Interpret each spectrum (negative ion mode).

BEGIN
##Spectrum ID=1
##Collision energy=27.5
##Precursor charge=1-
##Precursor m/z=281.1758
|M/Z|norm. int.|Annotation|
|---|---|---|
|281.1756|999|C16H25O4- (precursor)|
|219.1752|140|C15H23O- (loss of CH2O3)|
|125.9958|68||
|78.0110|58||
|139.0037|37||
|197.1911|14|C13H25O- (loss of C3O3)|
|124.9882|12||
|195.1756|12|C13H23O- (loss of C3H2O3)|
|96.9931|11|C4HO3-|
|140.0116|8||
|225.1857|7|C14H25O2- (loss of C2O2)|
|84.9930|6|C3HO3-|
|59.0137|5||
|140.9827|5||
END
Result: Likely formula C16H26O4 ([M-H]-, ion C16H25O4-). Estimated probability 0.89.

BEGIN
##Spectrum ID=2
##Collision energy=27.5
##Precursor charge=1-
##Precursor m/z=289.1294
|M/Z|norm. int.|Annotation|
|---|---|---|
|289.1294|999|C13H21O7- (precursor)|
|72.9931|961|C2HO3-|
|183.1389|335|C11H19O2-|
|253.1082|329|C13H17O5- (loss of 2 H2O)|
|199.1339|187|C11H19O3- (loss of C2H2O4)|
|227.1289|112|C12H19O4- (loss of CH2O3)|
|271.1183|101|C13H19O6- (loss of H2O)|
|165.1284|71|C11H17O-|
|209.1182|63|C12H17O3- (loss of CH4O4)|
|215.1282|33||
|197.1180|31||
END
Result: Likely formula C13H22O7 ([M-H]-, ion C13H21O7-). Estimated probability 1.00.
Ranked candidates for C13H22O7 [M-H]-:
  O=C(O)CCCCCCCCC(C(=O)O)C(O)C(=O)O (in silico), p=0.15
  other, p=0.85

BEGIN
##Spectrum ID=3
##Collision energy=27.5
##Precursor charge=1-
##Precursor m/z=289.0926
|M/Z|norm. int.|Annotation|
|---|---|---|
|289.0927|999|C12H17O8- (precursor)|
|59.0138|478|C2H3O2-|
|72.9930|336|C2HO3-|
|243.0867|159|C11H15O6- (loss of CH2O2)|
|227.0922|108|C11H15O5- (loss of CH2O3)|
|229.0712|104|C10H13O6- (loss of C2H4O2)|
|215.0920|89|C10H15O5- (loss of C2H2O3)|
|271.0824|86|C12H15O7- (loss of H2O)|
|87.0089|78|C3H3O3-|
|125.0973|78|C8H13O-|
|123.0819|61|C8H11O-|
|199.0972|59|C10H15O4- (loss of C2H2O4)|
|109.0659|56|C7H9O-|
|83.0502|48|C5H7O-|
END
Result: The ion is C12H17O8-. Estimated probability 0.98.

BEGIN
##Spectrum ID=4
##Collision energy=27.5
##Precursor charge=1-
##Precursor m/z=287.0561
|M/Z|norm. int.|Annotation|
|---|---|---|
|125.0244|999|C6H5O3-|
|161.0244|328|C9H5O3-|
|57.0345|158|C3H5O-|
|287.0563|72|C15H11O6- (precursor)|
|177.0557|54||
|105.0347|46|C7H5O-|
|83.0139|40|C4H3O2-|
|269.0446|33||
END
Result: Level 3: related to the [M-H]- ion of 2-(2,6-dihydroxyphenyl)-3,5,7-trihydroxy-2,3-dihydrochromen-4-one, O=C1c2c(O)cc(O)cc2OC(c2c(O)cccc2O)C1O, with -O (-15.9949 Da). That gives C15H12O6 ([M-H]-). Likely change: one oxygen fewer (a deoxy form). The formula is firmer than the structure.

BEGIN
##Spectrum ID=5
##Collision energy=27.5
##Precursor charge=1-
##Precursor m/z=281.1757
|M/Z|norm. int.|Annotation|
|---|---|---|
|281.1755|999|C16H25O4- (precursor)|
|237.1859|147|C15H25O2- (loss of CO2)|
|164.0479|78|C9H8O3-•|
|209.1911|53|C14H25O- (loss of C2O3)|
|225.1860|52|C14H25O2- (loss of C2O2)|
|197.1910|49|C13H25O- (loss of C3O3)|
|263.1652|45|C16H23O3- (loss of H2O)|
|69.0344|30|C4H5O-|
|207.1756|28|C14H23O- (loss of C2H2O3)|
|253.1802|27|C15H25O3- (loss of CO)|
|179.1803|24|C13H23-|
|195.1752|21|C13H23O- (loss of C3H2O3)|
|136.0166|16|C7H4O3-•|
|84.0216|15||
END
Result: Likely formula C16H26O4 ([M-H]-, ion C16H25O4-). Estimated probability 0.98.

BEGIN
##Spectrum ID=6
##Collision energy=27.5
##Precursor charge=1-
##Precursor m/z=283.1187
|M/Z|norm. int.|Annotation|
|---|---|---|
|283.1187|999|C14H19O6- (precursor)|
|211.0974|201|C11H15O4- (loss of C3H4O2)|
|203.1078|132|C13H15O2- (loss of CH4O4)|
|265.1083|127|C14H17O5- (loss of H2O)|
|71.0138|113|C3H3O2-|
|73.0294|88|C3H5O2-|
|247.0972|65|C14H15O4- (loss of 2 H2O)|
|219.1030|42|C13H15O3- (loss of CH2O2 + H2O)|
|167.1078|38|C10H15O2-|
|175.1130|36|C12H15O-|
|237.1131|34|C13H17O4- (loss of CH2O2)|
|121.0296|31|C7H5O2-|
|124.0166|30|C6H4O3-•|
|193.1235|30|C12H17O2- (loss of C2H2O4)|
END
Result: The ion is C14H19O6-. Estimated probability 1.00.

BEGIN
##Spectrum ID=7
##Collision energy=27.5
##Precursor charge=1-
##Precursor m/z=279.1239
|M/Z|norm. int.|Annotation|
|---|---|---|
|139.0765|999|C8H11O2-|
|205.1232|312|C13H17O2- (loss of C2H2O3)|
|168.0791|221|C9H12O3-•|
|187.1127|185|C13H15O- (loss of C2H4O4)|
|124.0530|170|C7H8O2-•|
|122.0373|131|C7H6O2-•|
|279.1238|110|C15H19O5- (precursor)|
|57.0345|105|C3H5O-|
|137.0609|99|C8H9O2-|
|147.0836|72||
|97.0294|67|C5H5O2-|
|121.0659|66|C8H9O-|
|109.0658|61|C7H9O-|
|90.9859|59||
END
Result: Likely formula C15H20O5 ([M-H]-, ion C15H19O5-). Estimated probability 1.00.
Ranked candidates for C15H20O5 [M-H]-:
  Phaseic acid, CC(C=CC1(O)C2(C)COC1(C)CC(=O)C2)=CC(=O)O, p=0.27
  CC(C=CC12OCC1(O)CC(=O)CC2(C)C)=CC(=O)O, p=0.04
  other, p=0.69

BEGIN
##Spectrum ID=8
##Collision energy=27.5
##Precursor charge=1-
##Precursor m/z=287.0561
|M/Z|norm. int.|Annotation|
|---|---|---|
|125.0244|999|C6H5O3-|
|161.0244|347|C9H5O3-|
|57.0345|151|C3H5O-|
|287.0557|108|C15H11O6- (precursor)|
|177.0555|58||
|83.0138|47|C4H3O2-|
|269.0453|46|C15H9O5- (loss of H2O)|
|105.0346|40|C7H5O-|
END
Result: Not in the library, but it fragments like 2-(2,6-dihydroxyphenyl)-3,5,7-trihydroxy-2,3-dihydrochromen-4-one (O=C1c2c(O)cc(O)cc2OC(c2c(O)cccc2O)C1O) offset by -15.9949 = -O. Ion C15H11O6-, neutral C15H12O6. Most simply one oxygen fewer (a deoxy form), position undetermined. The link is tentative.

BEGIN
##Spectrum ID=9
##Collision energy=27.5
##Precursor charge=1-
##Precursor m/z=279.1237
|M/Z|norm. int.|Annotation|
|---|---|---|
|151.0764|999|C9H11O2-|
|217.1231|630|C14H17O2- (loss of CH2O3)|
|205.1233|420|C13H17O2- (loss of C2H2O3)|
|168.0790|292|C9H12O3-•|
|279.1240|212|C15H19O5- (precursor)|
|184.0892|181|C13H12O-•|
|199.1129|154|C14H15O- (loss of CH4O4)|
|136.0530|148|C8H8O2-•|
|97.0294|125|C5H5O2-|
|189.1279|110|C13H17O- (loss of C2H2O4)|
|151.1120|105|C10H15O-|
|235.1345|99|C14H19O3- (loss of CO2)|
|187.1130|95|C13H15O- (loss of C2H4O4)|
|169.0870|91|C9H13O3-|
END
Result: Likely formula C15H20O5 ([M-H]-, ion C15H19O5-). Class: Prenol lipids. Estimated probability 1.00.
Ranked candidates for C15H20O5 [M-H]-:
  Phaseic acid, CC(C=CC1(O)C2(C)COC1(C)CC(=O)C2)=CC(=O)O, p=0.22
  CC(C=CC1(O)C(C)(C)CC(=O)CC12CO2)=CC(=O)O, p=0.04
  CC(C=CC12OCC1(O)CC(=O)CC2(C)C)=CC(=O)O, p=0.04
  other, p=0.70

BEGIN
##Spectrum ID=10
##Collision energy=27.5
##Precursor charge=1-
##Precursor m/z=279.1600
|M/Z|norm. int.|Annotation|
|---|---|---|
|279.1599|999|C16H23O4- (precursor)|
|137.9958|321||
|195.1752|313|C13H23O- (loss of C3O3)|
|251.1650|237|C15H23O3- (loss of CO)|
|152.0113|57|C7H4O4-•|
|110.0008|40||
|193.1593|30|C13H21O- (loss of C3H2O3)|
|151.0034|20||
|83.0500|11||
|196.1788|11||
|80.0267|10||
END
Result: Likely formula C16H24O4 ([M-H]-, ion C16H23O4-). Estimated probability 0.99.
Ranked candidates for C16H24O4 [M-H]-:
  CCCCCCCCCCCc1c(O)c(=O)c(=O)c1=O (in silico), p=0.08
  3-decyl-2,5-dihydroxycyclohexa-2,5-diene-1,4-dione, CCCCCCCCCCC1=C(O)C(=O)C=C(O)C1=O, p=0.03
  other, p=0.89

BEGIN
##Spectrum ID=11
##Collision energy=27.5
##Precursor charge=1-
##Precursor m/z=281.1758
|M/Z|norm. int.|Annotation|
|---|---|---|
|281.1755|999|C16H25O4- (precursor)|
|219.1752|115|C15H23O- (loss of CH2O3)|
|125.9958|86||
|78.0110|55||
|139.0036|32||
|197.1906|15|C13H25O- (loss of C3O3)|
|96.9930|11|C4HO3-|
|140.0119|11||
|195.1752|9|C13H23O- (loss of C3H2O3)|
|124.9881|7||
|164.0479|7||
|220.1780|7||
|225.1861|6|C14H25O2- (loss of C2O2)|
|111.0088|5|C5H3O3-|
END
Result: Likely formula C16H26O4 ([M-H]-, ion C16H25O4-). Estimated probability 0.89.

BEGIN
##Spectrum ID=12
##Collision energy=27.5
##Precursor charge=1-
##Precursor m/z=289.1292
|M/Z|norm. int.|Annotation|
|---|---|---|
|72.9930|999|C2HO3-|
|227.1286|736|C12H19O4- (loss of CH2O3)|
|271.1184|682|C13H19O6- (loss of H2O)|
|289.1290|498|C13H21O7- (precursor)|
|96.9601|123||
|125.0972|89|C8H13O-|
|209.1179|82|C12H17O3- (loss of CH4O4)|
|165.1283|59|C11H17O-|
|71.0500|43|C4H7O-|
|141.0919|41|C8H13O2-|
|125.0241|40|C6H5O3-|
|109.0293|39||
|123.0451|36||
|245.0815|35||
END
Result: Likely formula C13H22O7 ([M-H]-, ion C13H21O7-). Estimated probability 1.00.

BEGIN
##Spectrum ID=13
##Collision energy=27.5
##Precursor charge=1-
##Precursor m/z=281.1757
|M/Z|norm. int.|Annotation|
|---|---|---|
|281.1756|999|C16H25O4- (precursor)|
|253.1808|248|C15H25O3- (loss of CO)|
|112.0166|110|C5H4O3-•|
|195.1755|80|C13H23O- (loss of C3H2O3)|
|225.1860|36|C14H25O2- (loss of C2O2)|
|254.1846|15||
|193.1594|8||
END
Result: Likely formula C16H26O4 ([M-H]-, ion C16H25O4-). Estimated probability 0.99.
Ranked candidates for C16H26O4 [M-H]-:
  3-(1-hydroxydodecylidene)oxolane-2,4-dione, CCCCCCCCCCCC(O)=C1C(=O)COC1=O, p=0.32
  CCCCCCCCCCCC1C(=O)C(=O)C(=O)C1O (in silico), p=0.03
  other, p=0.65

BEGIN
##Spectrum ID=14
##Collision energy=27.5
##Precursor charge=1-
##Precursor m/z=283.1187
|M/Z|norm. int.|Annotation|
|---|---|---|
|59.0138|999|C2H3O2-|
|179.1078|780|C11H15O2-|
|223.0974|65|C12H15O4- (loss of C2H4O2)|
END
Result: The ion is C14H19O6-. Estimated probability 1.00.

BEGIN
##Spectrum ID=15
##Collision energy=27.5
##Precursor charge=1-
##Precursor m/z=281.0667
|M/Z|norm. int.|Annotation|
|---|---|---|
|193.0506|999|C10H9O4- (loss of C3H4O3)|
|134.0374|471|C8H6O2-•|
|178.0272|309|C9H6O4-•|
|149.0609|163|C9H9O2-|
|164.0480|64||
|281.0684|42|C13H13O7- (precursor)|
|59.0138|38||
|194.0545|38||
|137.0244|36||
END
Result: The ion is C13H13O7-. Class: Cinnamic acids and derivatives. Estimated probability 1.00.

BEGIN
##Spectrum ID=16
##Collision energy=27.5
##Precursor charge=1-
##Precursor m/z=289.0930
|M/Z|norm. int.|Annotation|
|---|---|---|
|215.0923|999|C10H15O5- (loss of C2H2O3)|
|72.9931|637|C2HO3-|
|171.1027|388|C9H15O3-|
|227.0922|250|C11H15O5- (loss of CH2O3)|
|83.0502|131|C5H7O-|
|109.0295|118|C6H5O2-|
|183.1024|117|C10H15O3-|
|123.0452|100|C7H7O2-|
|245.0821|90||
|125.0246|83|C6H5O3-|
|271.0834|78|C12H15O7- (loss of H2O)|
|59.0138|72|C2H3O2-|
|155.1079|58|C9H15O2-|
|137.0242|50|C7H5O3-|
END
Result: The ion is C12H17O8-. Estimated probability 1.00.

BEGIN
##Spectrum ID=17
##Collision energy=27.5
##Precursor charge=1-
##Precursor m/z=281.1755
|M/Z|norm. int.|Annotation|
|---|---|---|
|281.1755|999|C16H25O4- (precursor)|
|125.9958|117||
|127.0038|24|C5H3O4-|
|197.1908|21|C13H25O- (loss of C3O3)|
|124.9883|19||
|96.9932|16|C4HO3-|
|225.1854|10|C14H25O2- (loss of C2O2)|
|195.1753|8|C13H23O- (loss of C3H2O3)|
|84.9930|7|C3HO3-|
|59.0137|6|C2H3O2-|
|84.0216|6||
|164.0483|6||
|140.9828|5||
|253.1448|5|C14H21O4- (loss of C2H4)|
END
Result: Ion formula probably C16H25O4-. Estimated probability 0.88.

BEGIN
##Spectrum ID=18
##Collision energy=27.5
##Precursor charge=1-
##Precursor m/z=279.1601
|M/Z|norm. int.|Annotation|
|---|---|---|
|279.1598|999|C16H23O4- (precursor)|
|261.1494|544|C16H21O3- (loss of H2O)|
|217.1595|197|C15H21O- (loss of CH2O3)|
|65.0031|115|C4HO-|
|59.0138|41|C2H3O2-|
|235.1709|33|C15H23O2- (loss of CO2)|
|262.1541|27||
|61.9881|26||
END
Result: Likely formula C16H24O4 ([M-H]-, ion C16H23O4-). Estimated probability 0.96.

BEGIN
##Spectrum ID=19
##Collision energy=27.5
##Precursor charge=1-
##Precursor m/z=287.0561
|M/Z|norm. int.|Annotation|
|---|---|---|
|125.0244|999|C6H5O3-|
|161.0244|362|C9H5O3-|
|57.0345|167|C3H5O-|
|287.0564|65|C15H11O6- (precursor)|
|105.0346|48|C7H5O-|
|177.0557|48||
|83.0138|46|C4H3O2-|
|269.0455|41|C15H9O5- (loss of H2O)|
END
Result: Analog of 2-(2,6-dihydroxyphenyl)-3,5,7-trihydroxy-2,3-dihydrochromen-4-one (O=C1c2c(O)cc(O)cc2OC(c2c(O)cccc2O)C1O); mass difference -15.9949, -O. Likely C15H12O6, observed as [M-H]-. Likely change: one oxygen fewer (a deoxy form). The formula is firmer than the structure.

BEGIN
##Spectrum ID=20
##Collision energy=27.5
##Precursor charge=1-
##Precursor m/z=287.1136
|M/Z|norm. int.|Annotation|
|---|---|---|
|287.1136|999|C13H19O7- (precursor)|
|59.0138|187|C2H3O2-|
|225.1132|142|C12H17O4- (loss of CH2O3)|
|227.0923|129|C11H15O5- (loss of C2H4O2)|
|153.0921|122|C9H13O2-|
|209.0817|114|C11H13O4- (loss of C2H6O3)|
|207.1024|107|C12H15O3- (loss of CH4O4)|
|269.1028|99|C13H17O6- (loss of H2O)|
|71.0138|96|C3H3O2-|
|127.0766|49|C7H11O2-|
|215.0922|42|C10H15O5- (loss of C3H4O2)|
|191.0712|36|C11H11O3- (loss of C2H8O4)|
|251.0920|32|C13H15O5- (loss of 2 H2O)|
|189.0919|30|C12H13O2- (loss of CH6O5)|
END
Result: The ion is C13H19O7-. Estimated probability 1.00.

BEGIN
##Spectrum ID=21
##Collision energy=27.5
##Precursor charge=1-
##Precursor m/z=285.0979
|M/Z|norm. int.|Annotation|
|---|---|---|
|59.0138|999|C2H3O2-|
|89.0244|499|C3H5O3-|
|71.0138|326|C3H3O2-|
|119.0350|164|C4H7O4-|
|101.0245|139|C4H5O3-|
|113.0244|137|C5H5O3-|
|285.0965|127|C13H17O7- (precursor)|
|179.0562|113|C6H11O6-|
|120.9964|60||
|225.1611|53||
|85.0294|52|C4H5O2-|
|161.0457|41|C6H9O5-|
|119.0495|32||
END
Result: Likely formula C13H18O7 ([M-H]-, ion C13H17O7-). Class: Organooxygen compounds. Estimated probability 0.99.
Ranked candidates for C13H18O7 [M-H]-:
  2-hydroxybenzyl beta-d-glucopyranoside, OCC1OC(OCc2ccccc2O)C(O)C(O)C1O, p=0.19
  OCC1OC(OCc2ccc(O)cc2)C(O)C(O)C1O, p=0.03
  other, p=0.78

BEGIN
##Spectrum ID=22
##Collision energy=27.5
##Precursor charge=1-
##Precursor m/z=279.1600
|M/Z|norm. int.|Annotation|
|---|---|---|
|279.1600|999|C16H23O4- (precursor)|
|195.1753|325|C13H23O- (loss of C3O3)|
|137.9958|323||
|251.1651|263|C15H23O3- (loss of CO)|
|152.0115|53|C7H4O4-•|
|110.0011|36||
|193.1602|25|C13H21O- (loss of C3H2O3)|
|151.0038|16||
|196.1787|13||
|83.0500|12||
|80.0268|11||
|252.1686|11||
END
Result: Likely formula C16H24O4 ([M-H]-, ion C16H23O4-). Estimated probability 0.99.
Ranked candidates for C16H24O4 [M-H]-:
  CCCCCCCCCCCc1c(O)c(=O)c(=O)c1=O (in silico), p=0.08
  3-decyl-2,5-dihydroxycyclohexa-2,5-diene-1,4-dione, CCCCCCCCCCC1=C(O)C(=O)C=C(O)C1=O, p=0.03
  other, p=0.89

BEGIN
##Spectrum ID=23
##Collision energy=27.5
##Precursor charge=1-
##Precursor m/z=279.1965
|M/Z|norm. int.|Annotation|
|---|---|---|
|279.1963|999|C17H27O3- (precursor)|
|124.0166|197|C6H4O3-•|
|223.2065|138|C15H27O- (loss of C2O2)|
|138.0323|82|C7H6O3-•|
|137.0245|51|C7H5O3-|
|137.9958|48||
|195.1751|47|C13H23O- (loss of C4H4O2)|
|251.1646|44|C15H23O3- (loss of C2H4)|
|123.0088|41||
|134.0373|33|C8H6O2-•|
|235.2072|23|C16H27O- (loss of CO2)|
|134.8946|20||
|251.2012|20|C16H27O2- (loss of CO)|
|152.0117|16||
END
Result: Likely formula C17H28O3 ([M-H]-, ion C17H27O3-). Estimated probability 0.99.
Ranked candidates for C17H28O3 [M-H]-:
  CCCCCCCCCCCc1c(O)ccc(O)c1O (in silico), p=0.12
  3-dodecyl-4-methylfuran-2,5-dione, CCCCCCCCCCCCC1=C(C)C(=O)OC1=O, p=0.05
  other, p=0.83

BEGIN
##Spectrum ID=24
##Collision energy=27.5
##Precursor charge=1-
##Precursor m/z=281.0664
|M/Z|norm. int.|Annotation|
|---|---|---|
|193.0504|999|C10H9O4- (loss of C3H4O3)|
|134.0373|547|C8H6O2-•|
|178.0271|354|C9H6O4-•|
|149.0607|160|C9H9O2-|
|137.0244|48|C7H5O3-|
|194.0538|46||
|237.1494|43||
|87.0087|32||
|123.0817|31||
|171.1179|31||
END
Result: The ion is C13H13O7-. Class: Cinnamic acids and derivatives. Estimated probability 1.00.

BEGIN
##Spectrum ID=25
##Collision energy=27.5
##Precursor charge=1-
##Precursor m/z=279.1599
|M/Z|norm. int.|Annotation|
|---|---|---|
|279.1600|999|C16H23O4- (precursor)|
|195.1752|517|C13H23O- (loss of C3O3)|
|251.1651|393|C15H23O3- (loss of CO)|
|137.9958|299||
|152.0116|50||
|110.0009|40||
|193.1590|37|C13H21O- (loss of C3H2O3)|
|196.1784|24||
|83.0502|20||
|80.0266|18||
END
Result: Likely formula C16H24O4 ([M-H]-, ion C16H23O4-). Estimated probability 0.99.
Ranked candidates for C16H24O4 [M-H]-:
  CCCCCCCCCCCc1c(O)c(=O)c(=O)c1=O (in silico), p=0.08
  3-decyl-2,5-dihydroxycyclohexa-2,5-diene-1,4-dione, CCCCCCCCCCC1=C(O)C(=O)C=C(O)C1=O, p=0.03
  other, p=0.89

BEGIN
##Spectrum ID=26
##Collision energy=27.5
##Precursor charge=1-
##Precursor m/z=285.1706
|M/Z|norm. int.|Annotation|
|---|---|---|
|213.1860|999|C13H25O2- (loss of C2O3)|
|183.1754|332|C12H23O-|
|211.1703|80|C13H23O2- (loss of C2H2O3)|
|58.0059|62||
|214.1895|42||
|241.1811|32||
END
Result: Ion formula probably C15H25O5-. Estimated probability 0.81.

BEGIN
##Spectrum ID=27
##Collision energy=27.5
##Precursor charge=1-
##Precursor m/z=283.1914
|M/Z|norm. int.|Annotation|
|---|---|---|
|283.1916|999|C16H27O4- (precursor)|
|195.1753|749|C13H23O- (loss of C3H4O3)|
|255.1964|303|C15H27O3- (loss of CO)|
|225.1868|76|C14H25O2- (loss of C2H2O2)|
|193.1598|73|C13H21O- (loss of C3H6O3)|
|239.1649|44|C14H23O3- (loss of C2H4O)|
|196.1790|38||
|59.0138|24||
END
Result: Likely formula C16H28O4 ([M-H]-, ion C16H27O4-). Estimated probability 0.99.

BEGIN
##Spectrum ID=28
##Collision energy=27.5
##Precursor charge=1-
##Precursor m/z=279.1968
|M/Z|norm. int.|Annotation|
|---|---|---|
|279.1959|999|C17H27O3- (precursor)|
|166.0635|132|C9H10O3-•|
|151.0400|77|C8H7O3-|
|165.0555|63|C9H9O3-|
|111.0089|34|C5H3O3-|
|137.9959|25||
|195.1752|25|C13H23O- (loss of C4H4O2)|
|251.1646|20|C15H23O3- (loss of C2H4)|
|223.2054|18||
|112.0118|14||
|123.0451|12|C7H7O2-|
|264.1723|11||
|83.0139|10|C4H3O2-|
|152.0474|9||
END
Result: Likely formula C17H28O3 ([M-H]-, ion C17H27O3-). Estimated probability 0.99.

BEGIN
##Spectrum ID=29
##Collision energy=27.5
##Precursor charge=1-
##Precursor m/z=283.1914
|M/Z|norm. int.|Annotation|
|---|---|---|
|195.1753|999|C13H23O- (loss of C3H4O3)|
|255.1965|313|C15H27O3- (loss of CO)|
|227.2014|162|C14H27O2- (loss of C2O2)|
|283.1899|89|C16H27O4- (precursor)|
|196.1787|53||
|239.1650|51|C14H23O3- (loss of C2H4O)|
|193.1597|40|C13H21O- (loss of C3H6O3)|
|223.1702|40|C14H23O2- (loss of C2H4O2)|
|59.0137|31||
END
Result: Likely formula C16H28O4 ([M-H]-, ion C16H27O4-). Estimated probability 0.99.

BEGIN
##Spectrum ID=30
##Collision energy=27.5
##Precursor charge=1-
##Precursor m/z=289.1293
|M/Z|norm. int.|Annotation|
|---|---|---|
|289.1293|999|C13H21O7- (precursor)|
|72.9930|713|C2HO3-|
|183.1390|260|C11H19O2-|
|253.1081|207|C13H17O5- (loss of 2 H2O)|
|199.1339|142|C11H19O3- (loss of C2H2O4)|
|271.1182|80|C13H19O6- (loss of H2O)|
|165.1284|69|C11H17O-|
|227.1286|63|C12H19O4- (loss of CH2O3)|
|209.1177|35|C12H17O3- (loss of CH4O4)|
END
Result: Likely formula C13H22O7 ([M-H]-, ion C13H21O7-). Estimated probability 1.00.
Ranked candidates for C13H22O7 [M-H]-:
  O=C(O)CCCCCCCCC(C(=O)O)C(O)C(=O)O (in silico), p=0.15
  other, p=0.85

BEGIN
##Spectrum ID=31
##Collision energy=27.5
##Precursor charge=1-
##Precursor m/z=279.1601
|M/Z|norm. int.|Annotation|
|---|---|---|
|279.1601|999|C16H23O4- (precursor)|
|195.1753|331|C13H23O- (loss of C3O3)|
|137.9958|326||
|251.1651|276|C15H23O3- (loss of CO)|
|152.0119|66|C7H4O4-•|
|134.8949|55||
|243.7903|42||
|123.0453|35|C7H7O2-|
|136.8921|32||
|110.0008|30||
|193.1599|30|C13H21O- (loss of C3H2O3)|
|219.8457|26||
|197.9021|25||
|151.0040|23||
END
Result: Likely formula C16H24O4 ([M-H]-, ion C16H23O4-). Estimated probability 0.97.
Ranked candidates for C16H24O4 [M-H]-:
  CCCCCCCCCCCc1c(O)c(=O)c(=O)c1=O (in silico), p=0.08
  3-decyl-2,5-dihydroxycyclohexa-2,5-diene-1,4-dione, CCCCCCCCCCC1=C(O)C(=O)C=C(O)C1=O, p=0.03
  other, p=0.89

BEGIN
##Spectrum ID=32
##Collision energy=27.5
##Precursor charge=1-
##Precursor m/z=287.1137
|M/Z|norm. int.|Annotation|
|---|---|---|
|225.1130|999|C12H17O4- (loss of CH2O3)|
|163.1128|254|C11H15O-|
|269.1031|135|C13H17O6- (loss of H2O)|
|223.0978|77|C12H15O4- (loss of CH2O2 + H2O)|
|125.9958|64||
|78.0111|58||
|125.0244|57|C6H5O3-|
|59.0137|51|C2H3O2-|
|139.0038|46||
|139.1128|33||
|226.1168|32||
END
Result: The ion is C13H19O7-. Estimated probability 1.00.

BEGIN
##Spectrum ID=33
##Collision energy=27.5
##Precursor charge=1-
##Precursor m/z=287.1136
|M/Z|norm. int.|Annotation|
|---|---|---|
|287.1137|999|C13H19O7- (precursor)|
|125.0244|617|C6H5O3-|
|251.0923|474|C13H15O5- (loss of 2 H2O)|
|87.0087|345|C3H3O3-|
|201.1131|285|C10H17O4- (loss of C3H2O3)|
|161.0244|209||
|227.0925|203|C11H15O5- (loss of C2H4O2)|
|75.0088|126|C2H3O3-|
|57.0345|105|C3H5O-|
|209.0816|105|C11H13O4- (loss of C2H6O3)|
|269.1034|81|C13H17O6- (loss of H2O)|
|59.0137|80|C2H3O2-|
|207.1022|74|C12H15O3- (loss of CH4O4)|
|223.0975|69|C12H15O4- (loss of CH2O2 + H2O)|
END
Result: The ion is C13H19O7-. Estimated probability 0.99.

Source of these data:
Source given for the study: Ardisia japonica
Mass spectrometer: Q Exactive
Title: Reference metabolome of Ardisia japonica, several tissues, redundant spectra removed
